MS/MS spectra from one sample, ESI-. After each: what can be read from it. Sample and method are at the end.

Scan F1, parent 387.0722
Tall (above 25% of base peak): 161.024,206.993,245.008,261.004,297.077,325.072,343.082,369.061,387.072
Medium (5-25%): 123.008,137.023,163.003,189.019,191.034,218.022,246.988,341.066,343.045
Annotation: The ion is C19H15O9-. CE 27.5.
Fragment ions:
161.024 C9H5O3-
191.034 C10H7O4-
218.022 C11H6O5-•
297.077 C17H13O5-
325.072 C18H13O6-
341.066 C18H13O7-
343.045 C17H11O8-
343.082 C18H15O7-
369.061 C19H13O8-
387.072 precursor

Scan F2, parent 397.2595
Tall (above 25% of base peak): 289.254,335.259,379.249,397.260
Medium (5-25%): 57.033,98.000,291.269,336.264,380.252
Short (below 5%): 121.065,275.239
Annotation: C22H37O6-; most likely C22H38O6 as [M-H]-. No structure assigned. Likely class: Fatty Acyls. CE 27.5.
Fragment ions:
275.239 C19H31O-
289.254 C20H33O-
291.269 C20H35O-
335.259 C21H35O3-
379.249 C22H35O5-
397.260 precursor

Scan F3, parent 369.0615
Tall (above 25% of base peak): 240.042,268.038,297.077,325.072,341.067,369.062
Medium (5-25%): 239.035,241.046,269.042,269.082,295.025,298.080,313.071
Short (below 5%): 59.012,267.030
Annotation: The ion is C19H13O8-. CE 27.5.
Fragment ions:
240.042 C14H8O4-•
268.038 C15H8O5-•
269.082 C16H13O4-
297.077 C17H13O5-
325.072 C18H13O6-
341.067 C18H13O7-
369.062 precursor

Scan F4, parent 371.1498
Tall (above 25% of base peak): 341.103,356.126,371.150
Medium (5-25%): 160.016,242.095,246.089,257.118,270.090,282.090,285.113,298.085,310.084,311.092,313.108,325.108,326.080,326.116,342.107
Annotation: C21H23O6-; most likely C21H24O6 as [M-H]-. No structure assigned. CE 27.5.
Fragment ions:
242.095 C15H14O3-•
246.089 C14H14O4-•
257.118 C16H17O3-
270.090 C16H14O4-•
282.090 C17H14O4-•
285.113 C17H17O4-
298.085 C17H14O5-•
310.084 C18H14O5-•
311.092 C18H15O5-
313.108 C18H17O5-
325.108 C19H17O5-
326.116 C19H18O5-•
341.103 C19H17O6-
356.126 C20H20O6-•
371.150 precursor

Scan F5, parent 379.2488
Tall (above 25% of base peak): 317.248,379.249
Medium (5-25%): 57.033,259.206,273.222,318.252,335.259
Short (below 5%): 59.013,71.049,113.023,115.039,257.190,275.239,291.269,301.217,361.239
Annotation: C22H35O5-; most likely C22H36O5 as [M-H]-. No structure assigned. CE 27.5.
Fragment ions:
257.190 C18H25O-
259.206 C18H27O-
273.222 C19H29O-
275.239 C19H31O-
291.269 C20H35O-
301.217 C20H29O2-
317.248 C21H33O2-
335.259 C21H35O3-
361.239 C22H33O4-
379.249 precursor

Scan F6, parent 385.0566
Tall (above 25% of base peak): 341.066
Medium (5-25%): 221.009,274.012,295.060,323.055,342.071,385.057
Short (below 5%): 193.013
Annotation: C19H13O9-; most likely C19H14O9 as [M-H]-. No structure assigned. CE 27.5.
Fragment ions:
323.055 C18H11O6-
341.066 C18H13O7-
385.057 precursor

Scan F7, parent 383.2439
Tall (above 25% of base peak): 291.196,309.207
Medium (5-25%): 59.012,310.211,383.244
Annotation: The ion is C21H35O6-. Likely class: Fatty Acyls. CE 27.5.
Fragment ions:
291.196 C18H27O3-
309.207 C18H29O4-
383.244 precursor

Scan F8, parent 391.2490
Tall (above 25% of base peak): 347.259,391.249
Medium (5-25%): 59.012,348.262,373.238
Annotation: C23H35O5-; most likely C23H36O5 as [M-H]-. No structure assigned. CE 27.5.
Fragment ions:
347.259 C22H35O3-
373.238 C23H33O4-
391.249 precursor

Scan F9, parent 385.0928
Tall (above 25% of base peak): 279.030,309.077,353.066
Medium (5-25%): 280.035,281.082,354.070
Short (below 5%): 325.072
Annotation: C20H17O8-; most likely C20H18O8 as [M-H]-. No structure assigned. CE 27.5.
Fragment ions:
281.082 C17H13O4-
309.077 C18H13O5-
325.072 C18H13O6-
353.066 C19H13O7-

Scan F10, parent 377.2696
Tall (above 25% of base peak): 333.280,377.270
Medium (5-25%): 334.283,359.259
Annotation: C23H37O4-; most likely C23H38O4 as [M-H]-. No structure assigned. CE 27.5.
Fragment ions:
333.280 C22H37O2-
359.259 C23H35O3-
377.270 precursor

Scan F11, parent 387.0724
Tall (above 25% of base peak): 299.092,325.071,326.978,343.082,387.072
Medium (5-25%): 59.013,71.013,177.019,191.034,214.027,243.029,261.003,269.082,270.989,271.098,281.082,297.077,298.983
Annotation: The ion is C19H15O9-. CE 27.5.
Fragment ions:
177.019 C9H5O4-
191.034 C10H7O4-
243.029 C13H7O5-
269.082 C16H13O4-
271.098 C16H15O4-
281.082 C17H13O4-
297.077 C17H13O5-
299.092 C17H15O5-
325.071 C18H13O6-
343.082 C18H15O7-
387.072 precursor

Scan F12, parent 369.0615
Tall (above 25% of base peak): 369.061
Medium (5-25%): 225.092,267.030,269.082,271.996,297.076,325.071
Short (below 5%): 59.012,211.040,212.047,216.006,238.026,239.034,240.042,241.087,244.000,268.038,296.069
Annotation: C19H13O8-; most likely C19H14O8 as [M-H]-. No structure assigned. CE 27.5.
Fragment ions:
211.040 C13H7O3-
268.038 C15H8O5-•
269.082 C16H13O4-
296.069 C17H12O5-•
297.076 C17H13O5-
325.071 C18H13O6-
369.061 precursor

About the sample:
Organism listed for the study: Triadica sebifera
Instrument: Q Exactive
Data set: Reference metabolome of Triadica sebifera, several tissues, redundant spectra removed
